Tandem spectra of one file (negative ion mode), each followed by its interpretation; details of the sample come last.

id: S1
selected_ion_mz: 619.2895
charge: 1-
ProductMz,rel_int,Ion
78.9580,2.25,O3P-
86.1226,0.84,
119.8822,0.85,
152.9950,39.14,C3H6O5P-
154.8195,0.98,
171.0055,1.39,
223.0005,3.88,C6H8O7P-
228.8258,0.95,
241.0117,16.13,C6H10O8P-
255.8283,0.86,
259.0220,1.64,C6H12O9P-
259.2430,2.13,C19H31-
303.2331,38.62,C20H31O2-
315.0487,18.47,C9H16O10P-
333.0580,1.33,
439.2249,1.53,
604.0385,0.85,
619.2896,100.00,C29H48O12P- (precursor)
Assignment: [M-H]- of LPI 20:4, C29H49O12P (rule-based lipid annotation). The chain is known only by its carbons and double bonds. Retention time: 1.6 min. CE 25.

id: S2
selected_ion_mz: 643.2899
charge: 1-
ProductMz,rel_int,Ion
95.9606,3.13,
152.9950,53.96,C3H6O5P-
223.0013,4.58,C6H8O7P-
229.2231,5.35,
241.0119,17.44,C6H10O8P-
283.2430,12.19,C21H31-
298.0684,3.14,
301.2250,5.11,
315.0489,25.51,C9H16O10P-
327.2323,27.27,C22H31O2-
337.2550,3.42,
382.8795,3.43,
475.2675,6.97,
643.2906,100.00,C31H48O12P- (precursor)
Assignment: Level 3: LPI 22:6 | C31H49O12P | [M-H]-. Double-bond position and branching are not determined. Retention time: 1.3 min. CE 25.

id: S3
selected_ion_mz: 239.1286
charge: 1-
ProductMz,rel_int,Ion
101.0596,4.66,
154.0627,20.67,C8H10O3-•
167.1435,5.01,C11H19O- (C2O3 lost)
182.0584,2.82,
195.1385,100.00,C12H19O2- (CO2 lost)
239.1286,14.44,C13H19O4- (precursor)
Assignment: Likely formula C13H20O4 ([M-H]-, ion C13H19O4-). Estimated probability 0.98. Retention time: 1.3 min. CE 25.
Candidates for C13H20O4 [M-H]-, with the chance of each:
- CC(C)CC(=O)C1=C(O)C(CC(C)C)OC1=O: 7%
- CC(C)(C)C(=O)C1(O)OC(=O)C=C1C(C)(C)C (in silico): 7%
- none of these: 86%

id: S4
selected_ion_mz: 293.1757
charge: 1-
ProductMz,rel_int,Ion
220.1461,17.31,C14H20O2-•
221.1543,64.84,C14H21O2- (C3H4O2 lost)
236.1051,100.00,C13H16O4-•
293.1772,74.61,C17H25O4- (precursor)
Assignment: Likely formula C17H26O4 ([M-H]-, ion C17H25O4-). Estimated probability 0.99. Retention time: 0.2 min. CE 25.
Candidates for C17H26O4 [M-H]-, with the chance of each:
- CC(C)(C)C1=CC(O)(CCC(=O)O)C=C(C(C)(C)C)C1=O: 37%
- CCOC(=O)C1=CC(O)(C(C)(C)C)C(=O)C(C(C)(C)C)=C1: 4%
- (3,5-ditert-butyl-4-hydroxyphenyl) 3-hydroxypropanoate, CC(C)(C)c1cc(OC(=O)CCO)cc(C(C)(C)C)c1O: 4%
- none of these: 55%

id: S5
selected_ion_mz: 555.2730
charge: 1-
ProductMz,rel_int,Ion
152.9952,13.90,C3H6O5P-
171.0053,4.81,C3H8O6P-
184.9577,4.18,
227.0330,4.34,C6H12O7P-
229.1956,5.88,C17H25-
231.2558,4.40,
245.0445,3.78,
283.2429,42.04,C21H31-
327.2327,100.00,C22H31O2-
555.2723,67.29,C28H44O9P- (precursor)
Assignment: [M-H]- of LPG 22:6, C28H45O9P (rule-based lipid annotation). The chain is known only by its carbons and double bonds. Retention time: 1.3 min. CE 25.

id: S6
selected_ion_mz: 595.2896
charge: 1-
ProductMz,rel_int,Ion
78.9574,1.63,
80.9051,1.38,
110.9470,1.37,
115.9195,2.42,
152.9950,44.90,C3H6O5P-
158.9743,1.80,
168.0719,1.21,
223.0007,5.29,C6H8O7P-
241.0123,13.39,C6H10O8P-
259.0217,1.63,
279.2331,30.47,C18H31O2-
301.2374,1.74,
315.0488,19.40,C9H16O10P-
333.0591,1.42,
595.2896,100.00,C27H48O12P- (precursor)
Assignment: Lipid: LPI 18:2 (C27H49O12P, [M-H]-). Retention time: 1.4 min. CE 25.

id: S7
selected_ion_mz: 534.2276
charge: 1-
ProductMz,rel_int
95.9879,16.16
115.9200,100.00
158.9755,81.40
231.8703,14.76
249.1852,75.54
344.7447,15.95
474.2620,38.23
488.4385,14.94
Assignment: No annotation. Retention time: 1.3 min. CE 25.

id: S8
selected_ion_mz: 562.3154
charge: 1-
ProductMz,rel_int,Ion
224.0698,5.50,C7H15NO5P-
242.0790,3.62,
277.2172,100.00,C18H29O2-
502.2936,64.26,C25H45NO7P- (C2H4O2 lost)
Assignment: lysophosphatidylcholine; LPC 18:3; C26H48NO7P; [M+HCOO]-. Double-bond position and branching are not determined. Retention time: 1.4 min. CE 25.

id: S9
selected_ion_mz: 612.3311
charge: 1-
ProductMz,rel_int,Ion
224.0690,2.25,
229.1957,4.95,C17H25-
242.0796,7.57,C7H17NO6P-
283.2429,35.16,C21H31-
327.2326,100.00,C22H31O2-
552.3094,55.86,C29H47NO7P- (C2H4O2 lost)
Assignment: Level 3: LPC 22:6 | C30H50NO7P | [M+HCOO]-. Retention time: 1.4 min. CE 25.

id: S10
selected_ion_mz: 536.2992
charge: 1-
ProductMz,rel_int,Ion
154.0989,2.71,
224.0686,9.69,C7H15NO5P-
227.2268,2.87,
242.0793,3.58,
251.2015,100.00,C16H27O2-
301.2014,7.98,C16H29O5-
301.2443,4.43,
315.7189,2.55,
372.7038,3.20,
476.2784,80.96,C23H43NO7P- (C2H4O2 lost)
476.3371,2.17,
Assignment: Fragments are those of a lysophosphatidylcholine. Mass fits LPC 16:2, C24H46NO7P, as [M+HCOO]-. Retention time: 1.5 min. CE 25.

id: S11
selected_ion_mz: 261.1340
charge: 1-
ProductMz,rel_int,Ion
90.9330,14.94,
114.0605,13.81,
125.0961,54.05,C8H13O- (C4H8O5 lost)
136.1659,13.02,
144.9068,15.32,
182.0753,12.90,
187.0972,100.00,C9H15O4- (C3H6O2 lost)
203.2122,13.13,
261.1354,47.71,C12H21O6- (precursor)
Assignment: Ion formula C12H21O6-; adduct and structure open. Estimated probability 0.97. Retention time: 0.1 min. CE 25.

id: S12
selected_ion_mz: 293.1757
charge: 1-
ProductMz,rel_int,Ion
112.9841,2.67,
124.0065,4.31,
220.1464,13.87,C14H20O2-•
221.1289,2.61,
221.1542,70.56,C14H21O2- (C3H4O2 lost)
236.1051,100.00,C13H16O4-•
236.1330,2.25,
249.1857,2.99,
293.1761,30.98,C17H25O4- (precursor)
Assignment: Ion formula C17H25O4-; adduct and structure open. Estimated probability 1.00. Retention time: 1.2 min. CE 25.

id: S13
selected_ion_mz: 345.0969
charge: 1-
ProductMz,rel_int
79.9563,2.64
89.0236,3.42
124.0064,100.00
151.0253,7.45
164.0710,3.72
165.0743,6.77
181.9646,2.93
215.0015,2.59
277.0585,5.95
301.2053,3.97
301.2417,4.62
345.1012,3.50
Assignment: Unknown. Retention time: 1.0 min. CE 25.

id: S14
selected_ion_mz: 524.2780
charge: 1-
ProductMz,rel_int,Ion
140.0112,2.96,
196.0377,3.81,
214.0482,10.39,C5H13NO6P-
229.1960,6.64,C17H25-
283.2431,43.65,C21H31-
327.2328,100.00,C22H31O2- (C5H12NO5P lost)
524.2781,20.83,C27H43NO7P- (precursor)
Assignment: Level 3: LPE 22:6 | C27H44NO7P | [M-H]-. The chain is known only by its carbons and double bonds. Retention time: 1.5 min. CE 25.

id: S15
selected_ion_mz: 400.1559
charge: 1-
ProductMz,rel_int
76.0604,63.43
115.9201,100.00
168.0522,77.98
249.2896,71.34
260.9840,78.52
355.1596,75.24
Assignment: No confident match or formula. Retention time: 0.4 min. CE 25.

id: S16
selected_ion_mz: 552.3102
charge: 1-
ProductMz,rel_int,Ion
168.0421,2.53,
224.0690,3.37,
229.1957,6.55,C17H25-
242.0796,11.00,C7H17NO6P-
283.2429,45.61,C21H31-
327.2327,100.00,C22H31O2-
552.3098,19.42,C29H47NO7P- (precursor)
Assignment: Ion formula C29H47NO7P-; adduct and structure open. Estimated probability 0.97. Retention time: 1.4 min. CE 25.

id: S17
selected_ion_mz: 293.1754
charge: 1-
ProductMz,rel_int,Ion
110.9440,15.55,
144.9037,15.12,
193.1585,20.87,
220.1463,25.27,C14H20O2-•
221.1551,67.97,C14H21O2- (C3H4O2 lost)
236.1051,100.00,C13H16O4-•
293.1763,64.79,C17H25O4- (precursor)
Assignment: Likely formula C17H26O4 ([M-H]-, ion C17H25O4-). Estimated probability 0.96. Retention time: 0.7 min. CE 25.
Candidates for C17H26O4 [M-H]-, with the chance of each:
- CC(C)(C)C1=CC(O)(CCC(=O)O)C=C(C(C)(C)C)C1=O: 36%
- CCOC(=O)C1=CC(O)(C(C)(C)C)C(=O)C(C(C)(C)C)=C1: 4%
- (3,5-ditert-butyl-4-hydroxyphenyl) 3-hydroxypropanoate, CC(C)(C)c1cc(OC(=O)CCO)cc(C(C)(C)C)c1O: 4%
- none of these: 56%

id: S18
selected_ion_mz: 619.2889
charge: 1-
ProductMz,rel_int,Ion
78.9578,2.56,
152.9950,41.65,C3H6O5P-
154.8174,1.10,
171.0054,1.03,
223.0009,3.94,C6H8O7P-
241.0117,16.53,C6H10O8P-
259.0219,1.74,C6H12O9P-
259.2428,3.45,C19H31-
303.2328,38.67,C20H31O2-
315.0484,19.18,C9H16O10P-
333.0596,1.61,
439.2268,1.13,
619.2896,100.00,C29H48O12P- (precursor)
Assignment: lysophosphatidylinositol; LPI 20:4; C29H49O12P; [M-H]-. Double-bond position and branching are not determined. Retention time: 1.5 min. CE 25.

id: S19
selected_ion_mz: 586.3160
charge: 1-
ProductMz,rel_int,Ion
228.9738,7.09,
242.0787,5.25,C7H17NO6P-
257.2274,16.21,C19H29-
301.2167,100.00,C20H29O2-
301.2563,6.39,
526.2936,50.83,C27H45NO7P- (C2H4O2 lost)
Assignment: LPC 20:5, C28H48NO7P, [M+HCOO]-; lysophosphatidylcholine by its class-specific fragments. Double-bond position and branching are not determined. Retention time: 1.4 min. CE 25.

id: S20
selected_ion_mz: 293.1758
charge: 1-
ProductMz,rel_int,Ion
220.1464,17.04,C14H20O2-•
221.1542,72.27,C14H21O2- (C3H4O2 lost)
236.1050,100.00,C13H16O4-•
293.1765,21.85,C17H25O4- (precursor)
Assignment: Ion formula C17H25O4-; adduct and structure open. Estimated probability 1.00. Retention time: 1.3 min. CE 25.

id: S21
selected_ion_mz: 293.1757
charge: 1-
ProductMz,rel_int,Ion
193.1593,18.03,C13H21O- (C4H4O3 lost)
220.1465,13.45,C14H20O2-•
221.1544,67.82,C14H21O2- (C3H4O2 lost)
236.1054,100.00,C13H16O4-•
266.8578,9.01,
293.1770,60.21,C17H25O4- (precursor)
Assignment: Likely formula C17H26O4 ([M-H]-, ion C17H25O4-). Estimated probability 0.98. Retention time: 0.4 min. CE 25.
Candidates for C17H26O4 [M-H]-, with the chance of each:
- CC(C)(C)C1=CC(O)(CCC(=O)O)C=C(C(C)(C)C)C1=O: 36%
- CCOC(=O)C1=CC(O)(C(C)(C)C)C(=O)C(C(C)(C)C)=C1: 4%
- (3,5-ditert-butyl-4-hydroxyphenyl) 3-hydroxypropanoate, CC(C)(C)c1cc(OC(=O)CCO)cc(C(C)(C)C)c1O: 4%
- none of these: 56%

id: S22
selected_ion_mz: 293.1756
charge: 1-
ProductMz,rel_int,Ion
193.1572,11.87,
221.1545,81.59,C14H21O2- (C3H4O2 lost)
236.1053,100.00,C13H16O4-•
275.8535,9.73,
293.1757,63.82,C17H25O4- (precursor)
Assignment: Likely formula C17H26O4 ([M-H]-, ion C17H25O4-). Estimated probability 0.93. Retention time: 0.6 min. CE 25.

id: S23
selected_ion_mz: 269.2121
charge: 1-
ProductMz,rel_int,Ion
225.2218,4.77,C15H29O- (CO2 lost)
251.1644,3.18,
251.2021,3.45,C16H27O2- (H2O lost)
269.2119,100.00,C16H29O3- (precursor)
Assignment: Ion formula C16H29O3-; adduct and structure open. Estimated probability 1.00. Retention time: 0.2 min. CE 25.

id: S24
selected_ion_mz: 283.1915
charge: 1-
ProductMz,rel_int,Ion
215.1649,23.12,C12H23O3- (C4H4O lost)
221.1901,3.39,C15H25O- (CH2O3 lost)
239.2013,44.85,C15H27O2- (CO2 lost)
265.1812,6.59,C16H25O3- (H2O lost)
283.1918,100.00,C16H27O4- (precursor)
Assignment: Likely formula C16H28O4 ([M-H]-, ion C16H27O4-). Estimated probability 0.93. Retention time: 1.5 min. CE 25.

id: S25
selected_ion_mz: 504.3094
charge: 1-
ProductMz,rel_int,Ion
242.0797,2.85,
279.2327,100.00,C18H31O2-
504.3097,12.01,C25H47NO7P- (precursor)
Assignment: Likely formula C25H48NO7P ([M-H]-, ion C25H47NO7P-). Estimated probability 0.99. Retention time: 1.6 min. CE 25.
Candidates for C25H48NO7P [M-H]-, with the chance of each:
- CCCCCC=CCC=CCCCCCCCC(=O)OCC(O)COP(=O)(O)OCCN(C)C (in silico): 13%
- CCCCCC=CCC=CCCCCCCCC(=O)OC(CO)COP(=O)(O)OCCN(C)C: 13%
- none of these: 74%

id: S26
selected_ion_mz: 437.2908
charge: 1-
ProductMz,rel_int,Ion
82.9246,7.47,
158.9748,8.14,
228.2324,14.62,
391.2841,100.00,C24H39O4- (CH2O2 lost)
Assignment: Ion formula C25H41O6-; adduct and structure open. Estimated probability 1.00. Retention time: 1.2 min. CE 25.

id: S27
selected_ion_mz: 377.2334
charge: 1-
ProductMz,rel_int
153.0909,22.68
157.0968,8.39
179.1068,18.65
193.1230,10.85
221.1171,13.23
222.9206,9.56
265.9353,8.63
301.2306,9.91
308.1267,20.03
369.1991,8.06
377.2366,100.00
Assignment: Not annotated. Retention time: 1.1 min. CE 25.

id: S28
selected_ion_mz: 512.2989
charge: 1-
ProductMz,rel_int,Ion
227.2013,100.00,C14H27O2-
452.2053,2.89,
452.2778,58.98,C21H43NO7P- (C2H4O2 lost)
Assignment: Fragments are those of a lysophosphatidylcholine. Mass fits LPC 14:0, C22H46NO7P, as [M+HCOO]-. Branching and the place of the chain on the backbone are not determined. Retention time: 1.4 min. CE 25.

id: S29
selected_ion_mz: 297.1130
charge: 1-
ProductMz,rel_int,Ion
101.0234,0.64,
107.0493,2.57,C7H7O- (C11H10O3 lost)
119.0491,1.76,C8H7O- (C10H10O3 lost)
121.0645,0.90,
128.9578,0.89,
163.0604,1.15,
165.0547,2.65,C9H9O3- (C9H8O lost)
189.0548,3.27,C11H9O3- (C7H8O lost)
253.0905,0.51,
253.1229,10.31,C17H17O2- (CO2 lost)
266.1523,0.78,
282.0520,0.82,
297.1129,100.00,C18H17O4- (precursor)
Assignment: Neutral formula C18H18O4 ([M-H]-); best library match Enterolactone, SMILES O=C1OCC(Cc2cccc(O)c2)C1Cc1cccc(O)c1. Retention time: 1.2 min. CE 25.

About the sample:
Organism or sample type: Mus musculus
Acquired on: Thermo Q Exactive Plus Orbitrap
Study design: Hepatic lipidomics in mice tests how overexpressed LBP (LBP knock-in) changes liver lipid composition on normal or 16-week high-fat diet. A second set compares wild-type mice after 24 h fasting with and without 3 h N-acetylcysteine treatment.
Method: negative mode, reversed phase C18
Material: liver
Time: 3 h NAC
Treatment: 24 h fasting then N-acetylcysteine
Genotype: wild type
Project: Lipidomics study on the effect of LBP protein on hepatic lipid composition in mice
